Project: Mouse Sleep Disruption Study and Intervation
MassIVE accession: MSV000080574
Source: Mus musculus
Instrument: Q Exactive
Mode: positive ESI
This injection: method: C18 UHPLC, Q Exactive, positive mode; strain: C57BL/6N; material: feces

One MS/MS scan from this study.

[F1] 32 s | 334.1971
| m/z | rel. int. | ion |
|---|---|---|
| 70.0655 | 12 | C4H8N+ |
| 74.0603 | 12 | C3H8NO+ |
| 86.0966 | 77 | C5H12N+ |
| 101.0710 | 13 | C4H9N2O+ |
| 164.1072 | 38 | C10H14NO+ |
| 166.1228 | 15 | C10H16NO+ |
| 173.1286 | 31 | C8H17N2O2+ |
| 187.1442 | 81 | C9H19N2O2+ |
| 200.1282 | 37 | C10H18NO3+ |
| 201.1234 | 14 | C9H17N2O3+ |
| 215.1394 | 19 | C10H19N2O3+ |
| 281.1494 | 100 | C14H21N2O4+ (2 H2O + NH3 lost) |
| 299.1596 | 13 | C14H23N2O5+ (H2O + NH3 lost) |
| 317.1707 | 13 | C14H25N2O6+ (NH3 lost) |

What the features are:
F1 (334.1971): Likely formula C14H27N3O6 ([M+H]+, ion C14H28N3O6+). Confidence 0.94.
Candidates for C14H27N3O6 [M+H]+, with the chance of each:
  Leu-Thr-Thr, CC(C)CC(N)C(=O)NC(C(=O)NC(C(=O)O)C(C)O)C(C)O 24%
  Ile-Thr-Thr, CCC(C)C(N)C(=O)NC(C(=O)NC(C(=O)O)C(C)O)C(C)O 6%
  Thr-Ile-Thr, CCC(C)C(NC(=O)C(N)C(C)O)C(=O)NC(C(=O)O)C(C)O 4%
  Thr-Leu-Thr, CC(C)CC(NC(=O)C(N)C(C)O)C(=O)NC(C(=O)O)C(C)O 3%
  other 63%
